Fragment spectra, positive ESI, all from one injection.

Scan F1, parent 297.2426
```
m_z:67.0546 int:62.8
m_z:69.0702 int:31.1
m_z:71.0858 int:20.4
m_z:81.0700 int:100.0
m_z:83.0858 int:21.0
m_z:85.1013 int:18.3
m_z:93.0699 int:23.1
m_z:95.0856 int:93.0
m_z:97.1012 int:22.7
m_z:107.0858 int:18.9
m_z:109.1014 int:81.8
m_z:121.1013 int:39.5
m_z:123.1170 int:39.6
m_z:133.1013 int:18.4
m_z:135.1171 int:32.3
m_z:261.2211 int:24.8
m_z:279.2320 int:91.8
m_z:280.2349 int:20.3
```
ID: The ion is C18H33O3+. RT 5.8 min.
Peak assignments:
  279.2320 C18H31O2+ loss of H2O
  261.2211 C18H29O+ loss of 2 H2O
  135.1171 C10H15+ loss of C8H18O3
  133.1013 C10H13+ loss of C8H20O3
  123.1170 C9H15+ loss of C9H18O3
  121.1013 C9H13+ loss of C9H20O3
  109.1014 C8H13+ loss of C10H20O3
  107.0858 C8H11+ loss of C10H22O3
  97.1012 C7H13+
  95.0856 C7H11+
  93.0699 C7H9+
  85.1013 C6H13+
  83.0858 C6H11+
  81.0700 C6H9+
  71.0858 C5H11+
  69.0702 C5H9+
  67.0546 C5H7+

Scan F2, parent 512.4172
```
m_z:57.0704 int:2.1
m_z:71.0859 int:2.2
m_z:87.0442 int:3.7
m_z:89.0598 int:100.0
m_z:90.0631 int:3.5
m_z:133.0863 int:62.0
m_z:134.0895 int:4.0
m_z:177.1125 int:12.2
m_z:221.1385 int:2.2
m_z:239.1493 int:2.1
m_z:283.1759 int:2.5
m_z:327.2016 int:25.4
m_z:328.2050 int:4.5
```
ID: Ion C26H58NO8+, likely [M+NH4]+ of C26H54O8; structure open. Class: Organooxygen compounds. RT 5.9 min.
Peak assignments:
  327.2016 C14H31O8+ loss of C12H27N
  177.1125 C8H17O4+
  133.0863 C6H13O3+
  89.0598 C4H9O2+
Ranked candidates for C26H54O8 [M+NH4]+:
  0.30 Dodecylheptaglycol, CCCCCCCCCCCCOCCOCCOCCOCCOCCOCCOCCO
  0.05 CCCCCCCCCCC(C)OCCOCCOCCOCCOCCOCCOCCO (in silico)
  0.65 other

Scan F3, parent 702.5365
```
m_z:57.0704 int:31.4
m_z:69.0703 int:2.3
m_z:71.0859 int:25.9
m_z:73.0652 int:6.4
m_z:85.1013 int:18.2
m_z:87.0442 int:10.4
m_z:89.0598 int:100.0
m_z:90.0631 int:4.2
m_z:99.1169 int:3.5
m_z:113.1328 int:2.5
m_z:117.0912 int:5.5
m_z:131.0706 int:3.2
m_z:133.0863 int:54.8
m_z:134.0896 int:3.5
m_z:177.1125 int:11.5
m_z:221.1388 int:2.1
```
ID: Ion C35H76NO12+, likely [M+NH4]+ of C35H72O12; structure open. Class: Organooxygen compounds. RT 6.0 min.
Peak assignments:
  177.1125 C8H17O4+
  133.0863 C6H13O3+
  117.0912 C6H13O2+
  89.0598 C4H9O2+
  87.0442 C4H7O2+
  85.1013 C6H13+
  73.0652 C4H9O+
  71.0859 C5H11+
  57.0704 C4H9+
Ranked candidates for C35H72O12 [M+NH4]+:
  0.30 CCCCCCCCCCCCCOCCOCCOCCOCCOCCOCCOCCOCCOCCOCCOCCO
  0.08 CC(C)CCCCCCCCCCOCCOCCOCCOCCOCCOCCOCCOCCOCCOCCOCCO
  0.62 other

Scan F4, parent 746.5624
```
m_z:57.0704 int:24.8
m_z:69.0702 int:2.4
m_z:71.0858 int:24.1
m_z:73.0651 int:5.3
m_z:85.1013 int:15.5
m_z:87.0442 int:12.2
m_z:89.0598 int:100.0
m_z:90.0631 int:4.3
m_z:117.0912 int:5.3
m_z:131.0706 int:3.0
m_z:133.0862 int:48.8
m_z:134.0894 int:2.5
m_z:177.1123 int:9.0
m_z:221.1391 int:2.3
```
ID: Ion C37H80NO13+, likely [M+NH4]+ of C37H76O13; structure open. Class: Organooxygen compounds. RT 6.1 min.
Peak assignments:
  177.1123 C8H17O4+
  133.0862 C6H13O3+
  117.0912 C6H13O2+
  89.0598 C4H9O2+
  87.0442 C4H7O2+
  85.1013 C6H13+
  73.0651 C4H9O+
  71.0858 C5H11+
  57.0704 C4H9+
Ranked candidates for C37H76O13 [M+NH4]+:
  0.30 CCCCCCCCCCCCCOCCOCCOCCOCCOCCOCCOCCOCCOCCOCCOCCOCCO
  0.06 CC(C)CCCCCCCCCCOCCOCCOCCOCCOCCOCCOCCOCCOCCOCCOCCOCCO
  0.64 other

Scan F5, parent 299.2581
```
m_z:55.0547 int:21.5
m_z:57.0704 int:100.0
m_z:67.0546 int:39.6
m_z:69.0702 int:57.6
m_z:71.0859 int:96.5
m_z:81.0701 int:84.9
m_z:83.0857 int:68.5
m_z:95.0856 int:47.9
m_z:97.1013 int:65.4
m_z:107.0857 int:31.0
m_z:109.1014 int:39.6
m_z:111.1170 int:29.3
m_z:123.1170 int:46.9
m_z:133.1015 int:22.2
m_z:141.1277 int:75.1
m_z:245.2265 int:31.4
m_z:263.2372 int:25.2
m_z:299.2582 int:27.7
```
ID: The ion is C18H35O3+. Class: Fatty Acyls. RT 6.1 min.
Peak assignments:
  299.2582 precursor
  263.2372 C18H31O+ loss of 2 H2O
  245.2265 C18H29+ loss of 3 H2O
  141.1277 C9H17O+ loss of C9H18O2
  133.1015 C10H13+ loss of C8H22O3
  123.1170 C9H15+ loss of C9H20O3
  111.1170 C8H15+ loss of C10H20O3
  109.1014 C8H13+ loss of C10H22O3
  107.0857 C8H11+ loss of C10H24O3
  97.1013 C7H13+
  95.0856 C7H11+
  83.0857 C6H11+
  81.0701 C6H9+
  71.0859 C5H11+
  69.0702 C5H9+
  67.0546 C5H7+
  57.0704 C4H9+
  55.0547 C4H7+

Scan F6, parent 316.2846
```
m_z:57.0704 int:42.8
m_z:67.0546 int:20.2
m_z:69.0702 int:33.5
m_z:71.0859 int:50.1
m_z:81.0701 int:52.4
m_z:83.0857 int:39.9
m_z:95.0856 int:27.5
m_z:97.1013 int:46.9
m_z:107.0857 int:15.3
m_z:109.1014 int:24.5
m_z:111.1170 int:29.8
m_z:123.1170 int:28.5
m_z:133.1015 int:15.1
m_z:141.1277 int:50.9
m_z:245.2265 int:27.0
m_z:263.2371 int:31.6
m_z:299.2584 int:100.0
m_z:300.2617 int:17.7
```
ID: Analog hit: Neodihydroprotolichesterinic acid | CC1C(=O)OC(CCCCCCCCCC(C)(C)C)C1C(=O)O | [M+NH4]+ | delta -27.9949 | -CO. So [M+NH4]+ of C18H34O3. Treat the relationship as a lead only. RT 6.1 min.
Peak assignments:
  299.2584 C18H35O3+ loss of NH3
  263.2371 C18H31O+ loss of 2 H2O + NH3
  245.2265 C18H29+ loss of H9NO3
  133.1015 C10H13+ loss of C8H25NO3
  123.1170 C9H15+ loss of C9H23NO3
  111.1170 C8H15+
  109.1014 C8H13+
  107.0857 C8H11+
  97.1013 C7H13+
  95.0856 C7H11+
  83.0857 C6H11+
  81.0701 C6H9+
  71.0859 C5H11+
  69.0702 C5H9+
  67.0546 C5H7+
  57.0704 C4H9+

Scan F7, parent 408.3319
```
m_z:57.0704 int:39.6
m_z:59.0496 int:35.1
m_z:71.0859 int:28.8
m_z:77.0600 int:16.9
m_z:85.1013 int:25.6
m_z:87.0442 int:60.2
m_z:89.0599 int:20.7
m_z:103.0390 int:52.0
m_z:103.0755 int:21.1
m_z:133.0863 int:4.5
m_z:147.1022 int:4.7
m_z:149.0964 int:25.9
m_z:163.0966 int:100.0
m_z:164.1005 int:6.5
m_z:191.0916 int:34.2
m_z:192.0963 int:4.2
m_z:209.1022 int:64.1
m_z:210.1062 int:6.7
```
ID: Ion C21H46NO6+, likely [M+NH4]+ of C21H42O6; structure open. RT 6.2 min.
Peak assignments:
  209.1022 C8H17O6+ loss of C13H29N
  191.0916 C8H15O5+
  163.0966 C7H15O4+
  149.0964 C10H13O+
  147.1022 C7H15O3+
  103.0755 C5H11O2+
  103.0390 C4H7O3+
  87.0442 C4H7O2+
  85.1013 C6H13+
  77.0600 C3H9O2+
  71.0859 C5H11+
  59.0496 C3H7O+
  57.0704 C4H9+
Ranked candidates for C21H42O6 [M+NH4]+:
  0.30 2-[2-[2-(2-tridecoxyethoxy)ethoxy]ethoxy]acetic acid, CCCCCCCCCCCCCOCCOCCOCCOCC(=O)O
  0.70 other

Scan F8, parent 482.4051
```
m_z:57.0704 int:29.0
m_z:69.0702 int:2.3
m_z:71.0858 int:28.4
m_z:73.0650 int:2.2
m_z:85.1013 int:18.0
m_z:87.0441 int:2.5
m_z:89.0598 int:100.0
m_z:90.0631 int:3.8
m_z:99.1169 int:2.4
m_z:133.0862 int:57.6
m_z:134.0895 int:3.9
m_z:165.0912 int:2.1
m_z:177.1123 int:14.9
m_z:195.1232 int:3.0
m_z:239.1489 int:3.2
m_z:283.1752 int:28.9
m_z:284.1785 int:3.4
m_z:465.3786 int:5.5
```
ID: Ion C25H56NO7+, likely [M+NH4]+ of C25H52O7; structure open. Class: Organooxygen compounds. RT 6.2 min.
Peak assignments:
  465.3786 C25H53O7+ loss of NH3
  283.1752 C12H27O7+ loss of C13H29N
  85.1013 C6H13+
  71.0858 C5H11+
  57.0704 C4H9+
Ranked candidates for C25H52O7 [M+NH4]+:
  0.30 CCCCCCCCCCCCCOCCOCCOCCOCCOCCOCCO
  0.11 CC(C)CCCCCCCCCCOCCOCCOCCOCCOCCOCCO
  0.59 other

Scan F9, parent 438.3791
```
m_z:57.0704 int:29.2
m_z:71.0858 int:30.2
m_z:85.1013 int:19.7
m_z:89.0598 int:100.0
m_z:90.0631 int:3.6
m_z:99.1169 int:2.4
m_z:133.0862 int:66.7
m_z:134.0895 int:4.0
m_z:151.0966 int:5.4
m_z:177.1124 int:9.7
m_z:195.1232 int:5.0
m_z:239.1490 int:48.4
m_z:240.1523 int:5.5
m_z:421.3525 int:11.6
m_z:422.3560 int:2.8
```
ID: Ion C23H52NO6+, likely [M+NH4]+ of C23H48O6; structure open. RT 6.2 min.
Peak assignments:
  421.3525 C23H49O6+ loss of NH3
  239.1490 C10H23O6+ loss of C13H29N
  195.1232 C8H19O5+
  151.0966 C6H15O4+
  85.1013 C6H13+
  71.0858 C5H11+
  57.0704 C4H9+
Ranked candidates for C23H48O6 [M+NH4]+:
  0.30 2-[2-[2-[2-(2-tridecoxyethoxy)ethoxy]ethoxy]ethoxy]ethanol, CCCCCCCCCCCCCOCCOCCOCCOCCOCCO
  0.07 CCCCCCCCCCCC(C)OCCOCCOCCOCCOCCO (in silico)
  0.63 other

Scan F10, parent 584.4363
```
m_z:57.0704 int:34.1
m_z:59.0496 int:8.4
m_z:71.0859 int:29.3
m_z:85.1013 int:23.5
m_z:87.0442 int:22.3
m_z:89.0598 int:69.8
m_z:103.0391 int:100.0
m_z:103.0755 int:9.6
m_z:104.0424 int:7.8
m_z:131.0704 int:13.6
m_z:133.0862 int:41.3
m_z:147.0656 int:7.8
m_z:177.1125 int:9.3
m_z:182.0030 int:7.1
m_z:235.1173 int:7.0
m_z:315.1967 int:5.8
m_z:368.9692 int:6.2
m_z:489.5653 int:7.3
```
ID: Ion C29H62NO10+, likely [M+NH4]+ of C29H58O10; structure open. Class: Carboxylic acids and derivatives. RT 6.3 min.
Peak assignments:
  315.1967 C20H27O3+
  235.1173 C10H19O6+
  177.1125 C8H17O4+
  147.0656 C6H11O4+
  133.0862 C6H13O3+
  131.0704 C6H11O3+
  103.0755 C5H11O2+
  103.0391 C4H7O3+
  89.0598 C4H9O2+
  87.0442 C4H7O2+
  85.1013 C6H13+
  71.0859 C5H11+
  59.0496 C3H7O+
  57.0704 C4H9+
Ranked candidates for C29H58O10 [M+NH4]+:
  0.50 CCCCCCCCCCCCCOCCOCCOCCOCCOCCOCCOCCOCC(=O)O
  0.50 other

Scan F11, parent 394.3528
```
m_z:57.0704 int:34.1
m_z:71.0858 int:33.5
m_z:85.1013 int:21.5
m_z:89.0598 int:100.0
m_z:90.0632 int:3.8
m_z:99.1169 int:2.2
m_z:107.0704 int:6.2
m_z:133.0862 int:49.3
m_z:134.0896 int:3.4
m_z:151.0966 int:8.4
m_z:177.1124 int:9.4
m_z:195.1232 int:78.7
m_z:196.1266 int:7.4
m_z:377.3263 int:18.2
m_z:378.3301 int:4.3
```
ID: Ion C21H48NO5+, likely [M+NH4]+ of C21H44O5; structure open. Class: Organooxygen compounds. RT 6.3 min.
Peak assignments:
  377.3263 C21H45O5+ loss of NH3
  195.1232 C8H19O5+ loss of C13H29N
  151.0966 C6H15O4+
  107.0704 C4H11O3+
  85.1013 C6H13+
  71.0858 C5H11+
  57.0704 C4H9+
Ranked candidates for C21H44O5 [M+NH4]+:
  0.30 2-[2-[2-(2-tridecoxyethoxy)ethoxy]ethoxy]ethanol, CCCCCCCCCCCCCOCCOCCOCCOCCO
  0.05 2-[2-[2-[2-(11-methyldodecoxy)ethoxy]ethoxy]ethoxy]ethanol, CC(C)CCCCCCCCCCOCCOCCOCCOCCO
  0.65 other

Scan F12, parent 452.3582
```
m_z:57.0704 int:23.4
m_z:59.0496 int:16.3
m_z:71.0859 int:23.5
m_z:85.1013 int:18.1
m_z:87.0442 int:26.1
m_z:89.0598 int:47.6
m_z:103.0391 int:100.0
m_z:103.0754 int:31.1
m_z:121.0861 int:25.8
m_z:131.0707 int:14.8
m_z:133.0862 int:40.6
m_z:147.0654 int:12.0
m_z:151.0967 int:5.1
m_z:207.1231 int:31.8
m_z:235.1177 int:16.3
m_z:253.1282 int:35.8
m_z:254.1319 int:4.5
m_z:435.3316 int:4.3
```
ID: Ion C23H50NO7+, likely [M+NH4]+ of C23H46O7; structure open. Class: Carboxylic acids and derivatives. RT 6.3 min.
Peak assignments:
  435.3316 C23H47O7+ loss of NH3
  253.1282 C10H21O7+ loss of C13H29N
  235.1177 C10H19O6+
  207.1231 C9H19O5+
  151.0967 C6H15O4+
  147.0654 C6H11O4+
  133.0862 C6H13O3+
  131.0707 C6H11O3+
  121.0861 C5H13O3+
  103.0754 C5H11O2+
  103.0391 C4H7O3+
  89.0598 C4H9O2+
  87.0442 C4H7O2+
  85.1013 C6H13+
  71.0859 C5H11+
  59.0496 C3H7O+
  57.0704 C4H9+
Ranked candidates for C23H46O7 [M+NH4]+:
  0.30 CCCCCCCCCCCCCOCCOCCOCCOCCOCC(=O)O
  0.18 CCCCCCCCCCCCCOC(=O)COCCOCCOCCOCCO
  0.52 other

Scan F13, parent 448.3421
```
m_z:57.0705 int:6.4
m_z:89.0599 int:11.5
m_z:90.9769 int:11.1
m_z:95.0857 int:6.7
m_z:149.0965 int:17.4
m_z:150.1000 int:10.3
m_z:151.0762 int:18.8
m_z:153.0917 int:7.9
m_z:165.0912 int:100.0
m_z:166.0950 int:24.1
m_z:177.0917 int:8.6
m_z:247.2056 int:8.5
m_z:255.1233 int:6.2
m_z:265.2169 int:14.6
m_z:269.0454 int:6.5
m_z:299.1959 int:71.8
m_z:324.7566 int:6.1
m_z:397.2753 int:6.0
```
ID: The ion is C27H46NO4+. RT 6.3 min.
Peak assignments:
  265.2169 C17H29O2+ loss of C10H17NO2
  247.2056 C17H27O+
  177.0917 C11H13O2+
  165.0912 C10H13O2+
  153.0917 C9H13O2+
  151.0762 C9H11O2+
  149.0965 C10H13O+
  95.0857 C7H11+
  57.0705 C4H9+

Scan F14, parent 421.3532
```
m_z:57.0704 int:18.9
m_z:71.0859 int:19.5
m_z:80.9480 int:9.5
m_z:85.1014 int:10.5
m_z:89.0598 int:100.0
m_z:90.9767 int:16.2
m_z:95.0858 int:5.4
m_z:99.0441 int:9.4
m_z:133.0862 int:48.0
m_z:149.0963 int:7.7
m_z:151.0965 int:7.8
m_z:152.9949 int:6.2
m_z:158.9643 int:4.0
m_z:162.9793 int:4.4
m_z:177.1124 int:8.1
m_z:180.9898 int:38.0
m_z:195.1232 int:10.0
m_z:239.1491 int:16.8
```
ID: Ion C23H49O6+, likely [M+H]+ of C23H48O6; structure open. RT 6.3 min.
Peak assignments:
  239.1491 C10H23O6+ loss of C13H26
  195.1232 C8H19O5+
  151.0965 C6H15O4+
  149.0963 C10H13O+
  99.0441 C5H7O2+
  95.0858 C7H11+
  85.1014 C6H13+
  71.0859 C5H11+
  57.0704 C4H9+
Ranked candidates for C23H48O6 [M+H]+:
  0.48 2-[2-[2-[2-(2-tridecoxyethoxy)ethoxy]ethoxy]ethoxy]ethanol, CCCCCCCCCCCCCOCCOCCOCCOCCOCCO
  0.52 other

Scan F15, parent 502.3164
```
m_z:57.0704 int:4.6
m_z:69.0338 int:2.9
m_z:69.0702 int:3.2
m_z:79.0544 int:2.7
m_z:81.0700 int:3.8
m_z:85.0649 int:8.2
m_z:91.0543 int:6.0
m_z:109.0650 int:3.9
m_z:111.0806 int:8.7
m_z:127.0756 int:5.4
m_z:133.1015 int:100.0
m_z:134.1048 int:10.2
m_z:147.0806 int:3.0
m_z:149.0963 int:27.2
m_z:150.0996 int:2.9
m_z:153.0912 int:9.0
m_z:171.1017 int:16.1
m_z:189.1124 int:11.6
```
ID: [M+NH4]+ of C29H40O6; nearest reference CCCc1ccc(C2OC(C(O)CO)C3OC(c4ccc(CCC)cc4)OC(CCC)C3O2)cc1, or a close isomer. RT 6.3 min.
Peak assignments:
  189.1124 C9H17O4+
  171.1017 C9H15O3+
  153.0912 C9H13O2+
  149.0963 C10H13O+
  147.0806 C10H11O+
  133.1015 C10H13+
  109.0650 C7H9O+
  91.0543 C7H7+
  85.0649 C5H9O+
  79.0544 C6H7+

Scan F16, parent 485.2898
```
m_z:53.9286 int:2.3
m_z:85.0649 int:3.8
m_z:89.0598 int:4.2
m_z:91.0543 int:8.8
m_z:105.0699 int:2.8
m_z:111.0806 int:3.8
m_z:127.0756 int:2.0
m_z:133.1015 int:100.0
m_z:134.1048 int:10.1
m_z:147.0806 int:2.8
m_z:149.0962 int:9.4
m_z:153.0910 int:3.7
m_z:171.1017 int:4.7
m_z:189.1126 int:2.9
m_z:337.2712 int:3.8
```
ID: [M+H]+ of C29H40O6; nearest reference CCCc1ccc(C2OC(C(O)CO)C3OC(c4ccc(CCC)cc4)OC(CCC)C3O2)cc1, or a close isomer. Compound class: Benzenoids > Benzene and substituted derivatives. RT 6.3 min.
Peak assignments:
  153.0910 C9H13O2+
  149.0962 C10H13O+
  147.0806 C10H11O+
  133.1015 C10H13+
  111.0806 C7H11O+
  105.0699 C8H9+
  91.0543 C7H7+

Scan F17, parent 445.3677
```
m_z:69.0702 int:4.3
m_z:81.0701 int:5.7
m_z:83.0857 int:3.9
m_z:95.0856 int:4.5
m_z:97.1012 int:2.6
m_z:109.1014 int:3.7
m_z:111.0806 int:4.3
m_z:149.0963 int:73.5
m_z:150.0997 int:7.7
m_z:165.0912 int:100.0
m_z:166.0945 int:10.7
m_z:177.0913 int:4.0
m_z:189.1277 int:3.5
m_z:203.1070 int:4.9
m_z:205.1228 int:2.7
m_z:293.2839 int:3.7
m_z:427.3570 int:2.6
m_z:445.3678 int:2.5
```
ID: The ion is C29H49O3+. Class: Prenol lipids. RT 6.4 min.
Peak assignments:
  445.3678 precursor
  203.1070 C13H15O2+
  165.0912 C10H13O2+
  149.0963 C10H13O+
  111.0806 C7H11O+
  95.0856 C7H11+
  81.0701 C6H9+
  69.0702 C5H9+

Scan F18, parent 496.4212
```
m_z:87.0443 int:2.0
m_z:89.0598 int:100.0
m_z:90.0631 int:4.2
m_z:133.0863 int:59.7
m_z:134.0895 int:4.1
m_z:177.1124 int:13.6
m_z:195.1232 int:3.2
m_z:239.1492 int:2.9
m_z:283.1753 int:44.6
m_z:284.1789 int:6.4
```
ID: Ion C26H58NO7+, likely [M+NH4]+ of C26H54O7; structure open. RT 6.6 min.
Peak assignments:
  283.1753 C12H27O7+
Ranked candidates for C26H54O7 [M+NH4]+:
  0.30 3,6,9,12,15,18-Hexaoxadotriacontan-1-ol, CCCCCCCCCCCCCCOCCOCCOCCOCCOCCOCCO
  0.07 CCCCCCCCCCCCC(C)OCCOCCOCCOCCOCCOCCO (in silico)
  0.63 other

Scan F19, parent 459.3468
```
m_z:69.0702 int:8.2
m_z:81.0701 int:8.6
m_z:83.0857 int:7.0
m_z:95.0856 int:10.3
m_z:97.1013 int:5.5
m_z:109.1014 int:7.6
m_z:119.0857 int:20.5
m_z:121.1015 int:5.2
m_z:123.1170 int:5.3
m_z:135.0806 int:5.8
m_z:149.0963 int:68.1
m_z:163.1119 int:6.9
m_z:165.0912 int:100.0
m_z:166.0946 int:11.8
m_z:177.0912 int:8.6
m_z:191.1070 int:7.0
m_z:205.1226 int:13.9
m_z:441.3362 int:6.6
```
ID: The ion is C29H47O4+. Class: Prenol lipids. RT 6.7 min.
Peak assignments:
  441.3362 C29H45O3+ loss of H2O
  205.1226 C13H17O2+
  191.1070 C12H15O2+
  177.0912 C11H13O2+
  165.0912 C10H13O2+
  163.1119 C11H15O+
  149.0963 C10H13O+
  135.0806 C9H11O+
  123.1170 C9H15+
  121.1015 C9H13+
  119.0857 C9H11+
  109.1014 C8H13+
  97.1013 C7H13+
  95.0856 C7H11+
  83.0857 C6H11+
  81.0701 C6H9+
  69.0702 C5H9+

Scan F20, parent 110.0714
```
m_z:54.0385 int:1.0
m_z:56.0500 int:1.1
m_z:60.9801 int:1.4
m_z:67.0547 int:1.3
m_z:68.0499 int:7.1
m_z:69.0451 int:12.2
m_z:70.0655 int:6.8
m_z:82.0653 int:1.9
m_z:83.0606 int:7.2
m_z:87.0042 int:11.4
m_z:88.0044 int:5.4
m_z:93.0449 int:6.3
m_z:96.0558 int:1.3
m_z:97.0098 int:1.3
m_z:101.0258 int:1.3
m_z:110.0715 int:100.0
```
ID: The ion is C5H8N3+. RT 6.7 min.
Peak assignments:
  110.0715 precursor
  96.0558 C4H6N3+ loss of CH2
  93.0449 C5H5N2+ loss of NH3
  83.0606 C4H7N2+ loss of HCN
  70.0655 C4H8N+ loss of CN2
  69.0451 C3H5N2+ loss of C2H3N
  68.0499 C4H6N+ loss of CH2N2
  56.0500 C3H6N+ loss of C2H2N2

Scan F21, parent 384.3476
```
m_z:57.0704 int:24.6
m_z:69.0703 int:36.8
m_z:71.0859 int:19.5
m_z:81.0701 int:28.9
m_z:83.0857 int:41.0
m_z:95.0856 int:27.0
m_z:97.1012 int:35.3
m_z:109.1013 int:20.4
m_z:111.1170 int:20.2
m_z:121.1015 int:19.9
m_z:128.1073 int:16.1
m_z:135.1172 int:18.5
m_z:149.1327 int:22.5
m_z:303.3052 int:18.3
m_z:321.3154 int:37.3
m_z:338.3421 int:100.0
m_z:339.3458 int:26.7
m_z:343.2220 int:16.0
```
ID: Ion C23H46NO3+, likely [M+H]+ of C23H45NO3; structure open. RT 7.0 min.
Peak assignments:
  338.3421 C22H44NO+ loss of CH2O2
  321.3154 C22H41O+ loss of CH5NO2
  303.3052 C22H39+ loss of CH7NO3
  149.1327 C11H17+
  135.1172 C10H15+
  128.1073 C7H14NO+
  121.1015 C9H13+
  111.1170 C8H15+
  109.1013 C8H13+
  97.1012 C7H13+
  95.0856 C7H11+
  83.0857 C6H11+
  81.0701 C6H9+
  71.0859 C5H11+
  69.0703 C5H9+
  57.0704 C4H9+

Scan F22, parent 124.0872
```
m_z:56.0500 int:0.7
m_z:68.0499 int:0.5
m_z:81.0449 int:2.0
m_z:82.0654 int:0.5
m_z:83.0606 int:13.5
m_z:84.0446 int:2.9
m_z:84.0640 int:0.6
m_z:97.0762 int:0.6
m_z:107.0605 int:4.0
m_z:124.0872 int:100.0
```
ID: The ion is C6H10N3+. RT 7.1 min.
Peak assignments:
  124.0872 precursor
  107.0605 C6H7N2+ loss of NH3
  97.0762 C5H9N2+ loss of HCN
  83.0606 C4H7N2+ loss of C2H3N
  81.0449 C4H5N2+ loss of C2H5N
  56.0500 C3H6N+ loss of C3H4N2

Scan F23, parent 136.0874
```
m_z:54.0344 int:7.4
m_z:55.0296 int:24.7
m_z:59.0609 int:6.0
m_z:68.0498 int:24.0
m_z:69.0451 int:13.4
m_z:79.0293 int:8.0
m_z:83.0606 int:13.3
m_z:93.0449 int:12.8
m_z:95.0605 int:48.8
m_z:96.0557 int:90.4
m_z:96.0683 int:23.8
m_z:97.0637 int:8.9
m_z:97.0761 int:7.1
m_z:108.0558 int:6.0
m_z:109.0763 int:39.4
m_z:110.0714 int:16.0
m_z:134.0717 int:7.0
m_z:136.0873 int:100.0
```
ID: The ion is C7H10N3+. RT 7.2 min.
Peak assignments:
  136.0873 precursor
  110.0714 C5H8N3+ loss of C2H2
  109.0763 C6H9N2+ loss of HCN
  108.0558 C5H6N3+ loss of C2H4
  97.0761 C5H9N2+ loss of C2HN
  96.0557 C4H6N3+ loss of C3H4
  95.0605 C5H7N2+ loss of C2H3N
  93.0449 C5H5N2+ loss of C2H5N
  83.0606 C4H7N2+ loss of C3H3N
  79.0293 C4H3N2+ loss of C3H7N
  69.0451 C3H5N2+ loss of C4H5N
  68.0498 C4H6N+ loss of C3H4N2
  59.0609 C2H7N2+ loss of C5H3N
  55.0296 C2H3N2+ loss of C5H7N
  54.0344 C3H4N+ loss of C4H6N2

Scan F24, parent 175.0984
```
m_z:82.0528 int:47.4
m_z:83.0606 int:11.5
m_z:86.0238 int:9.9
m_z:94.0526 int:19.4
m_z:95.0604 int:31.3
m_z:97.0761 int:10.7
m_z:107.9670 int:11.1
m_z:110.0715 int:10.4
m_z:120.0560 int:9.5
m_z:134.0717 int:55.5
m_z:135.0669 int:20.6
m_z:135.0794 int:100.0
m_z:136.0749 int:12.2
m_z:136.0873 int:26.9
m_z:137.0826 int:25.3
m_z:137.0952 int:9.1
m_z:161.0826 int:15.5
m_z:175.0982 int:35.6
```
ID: The ion is C9H11N4+. RT 7.3 min.
Peak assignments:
  175.0982 precursor
  161.0826 C8H9N4+ loss of CH2
  137.0826 C6H9N4+ loss of C3H2
  136.0873 C7H10N3+ loss of C2HN
  136.0749 C6H8N4+•
  135.0794 C7H9N3+•
  135.0669 C6H7N4+ loss of C3H4
  134.0717 C7H8N3+ loss of C2H3N
  120.0560 C6H6N3+ loss of C3H5N
  110.0715 C5H8N3+ loss of C4H3N
  97.0761 C5H9N2+ loss of C4H2N2
  95.0604 C5H7N2+ loss of C4H4N2
  94.0526 C5H6N2+•
  83.0606 C4H7N2+ loss of C5H4N2

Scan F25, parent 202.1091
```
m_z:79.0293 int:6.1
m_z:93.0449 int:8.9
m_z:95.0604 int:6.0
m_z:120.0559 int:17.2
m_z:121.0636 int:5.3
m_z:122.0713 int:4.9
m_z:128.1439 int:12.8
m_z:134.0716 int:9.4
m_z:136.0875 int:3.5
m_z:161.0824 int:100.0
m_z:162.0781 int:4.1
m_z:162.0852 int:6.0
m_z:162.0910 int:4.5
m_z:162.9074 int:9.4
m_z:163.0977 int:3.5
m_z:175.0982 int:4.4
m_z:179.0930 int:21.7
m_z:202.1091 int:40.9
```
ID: The ion is C10H12N5+. RT 7.4 min.
Peak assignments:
  202.1091 precursor
  175.0982 C9H11N4+ loss of HCN
  162.0781 C7H8N5+ loss of C3H4
  161.0824 C8H9N4+ loss of C2H3N
  134.0716 C7H8N3+ loss of C3H4N2
  122.0713 C6H8N3+ loss of C4H4N2
  120.0559 C6H6N3+ loss of C4H6N2
  95.0604 C5H7N2+ loss of C5H5N3
  93.0449 C5H5N2+ loss of C5H7N3
  79.0293 C4H3N2+ loss of C6H9N3

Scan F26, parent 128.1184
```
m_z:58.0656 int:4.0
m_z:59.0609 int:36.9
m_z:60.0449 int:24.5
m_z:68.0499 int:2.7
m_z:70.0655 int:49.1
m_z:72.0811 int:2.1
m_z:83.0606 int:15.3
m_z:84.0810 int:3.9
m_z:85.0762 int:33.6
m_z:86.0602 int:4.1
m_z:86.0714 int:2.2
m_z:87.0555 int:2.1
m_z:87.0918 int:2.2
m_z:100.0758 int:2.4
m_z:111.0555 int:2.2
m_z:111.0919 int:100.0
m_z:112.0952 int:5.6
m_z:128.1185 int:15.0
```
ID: The ion is C6H14N3+. RT 7.4 min.
Peak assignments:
  128.1185 precursor
  111.0919 C6H11N2+ loss of NH3
  85.0762 C4H9N2+ loss of C2H5N
  83.0606 C4H7N2+ loss of C2H7N
  70.0655 C4H8N+ loss of C2H6N2
  59.0609 C2H7N2+ loss of C4H7N
Ranked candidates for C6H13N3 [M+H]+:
  0.10 2-(2-methyl-4,5-dihydroimidazol-1-yl)ethanamine, CC1=NCCN1CCN
  0.90 other

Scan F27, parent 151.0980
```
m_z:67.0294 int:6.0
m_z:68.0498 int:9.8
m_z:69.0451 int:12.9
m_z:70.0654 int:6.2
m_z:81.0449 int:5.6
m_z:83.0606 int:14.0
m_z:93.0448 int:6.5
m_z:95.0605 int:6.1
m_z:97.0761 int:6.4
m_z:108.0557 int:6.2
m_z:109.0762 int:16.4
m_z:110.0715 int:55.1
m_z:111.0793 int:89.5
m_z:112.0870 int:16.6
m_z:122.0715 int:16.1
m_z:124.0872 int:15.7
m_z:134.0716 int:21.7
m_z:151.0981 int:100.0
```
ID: The ion is C7H11N4+. RT 7.4 min.
Peak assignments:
  151.0981 precursor
  134.0716 C7H8N3+ loss of NH3
  124.0872 C6H10N3+ loss of HCN
  122.0715 C6H8N3+ loss of CH3N
  112.0870 C5H10N3+ loss of C2HN
  110.0715 C5H8N3+ loss of C2H3N
  109.0762 C6H9N2+ loss of CH2N2
  108.0557 C5H6N3+ loss of C2H5N
  97.0761 C5H9N2+ loss of C2H2N2
  95.0605 C5H7N2+ loss of C2H4N2
  93.0448 C5H5N2+ loss of C2H6N2
  83.0606 C4H7N2+ loss of C3H4N2
  81.0449 C4H5N2+ loss of C3H6N2
  70.0654 C4H8N+ loss of C3H3N3
  69.0451 C3H5N2+ loss of C4H6N2
  68.0498 C4H6N+ loss of C3H5N3
  67.0294 C3H3N2+ loss of C4H8N2

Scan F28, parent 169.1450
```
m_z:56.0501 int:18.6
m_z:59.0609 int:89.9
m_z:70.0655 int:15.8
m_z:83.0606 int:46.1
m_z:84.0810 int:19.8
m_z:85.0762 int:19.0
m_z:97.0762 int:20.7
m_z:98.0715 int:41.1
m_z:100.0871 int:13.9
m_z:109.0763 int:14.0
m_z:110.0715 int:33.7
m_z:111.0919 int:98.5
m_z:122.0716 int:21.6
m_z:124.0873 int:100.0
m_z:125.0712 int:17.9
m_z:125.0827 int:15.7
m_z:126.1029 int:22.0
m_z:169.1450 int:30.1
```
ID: The ion is C8H17N4+. RT 7.5 min.
Peak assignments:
  169.1450 precursor
  126.1029 C6H12N3+ loss of C2H5N
  125.0827 C5H9N4+ loss of C3H8
  124.0873 C6H10N3+ loss of C2H7N
  111.0919 C6H11N2+ loss of C2H6N2
  110.0715 C5H8N3+ loss of C3H9N
  109.0763 C6H9N2+ loss of C2H8N2
  100.0871 C4H10N3+ loss of C4H7N
  98.0715 C4H8N3+ loss of C4H9N
  97.0762 C5H9N2+ loss of C3H8N2
  85.0762 C4H9N2+ loss of C4H8N2
  84.0810 C5H10N+ loss of C3H7N3
  83.0606 C4H7N2+ loss of C4H10N2
  70.0655 C4H8N+ loss of C4H9N3
  59.0609 C2H7N2+ loss of C6H10N2
  56.0501 C3H6N+ loss of C5H11N3

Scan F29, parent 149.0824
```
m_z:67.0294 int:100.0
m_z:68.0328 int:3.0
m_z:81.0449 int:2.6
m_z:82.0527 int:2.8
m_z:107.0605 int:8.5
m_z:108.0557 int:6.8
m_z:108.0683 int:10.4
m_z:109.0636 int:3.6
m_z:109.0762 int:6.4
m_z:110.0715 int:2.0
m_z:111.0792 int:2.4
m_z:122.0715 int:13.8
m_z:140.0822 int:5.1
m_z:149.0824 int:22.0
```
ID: The ion is C7H9N4+. RT 7.5 min.
Peak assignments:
  149.0824 precursor
  122.0715 C6H8N3+ loss of HCN
  109.0762 C6H9N2+ loss of CN2
  108.0683 C6H8N2+•
  108.0557 C5H6N3+ loss of C2H3N
  107.0605 C6H7N2+ loss of CH2N2
  67.0294 C3H3N2+ loss of C4H6N2

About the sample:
Source: Homo sapiens
Acquired on: Q Exactive
Study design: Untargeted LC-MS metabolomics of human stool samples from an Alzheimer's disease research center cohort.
Material: stool
Project: U19 Stanford ADRC Samples
Accession: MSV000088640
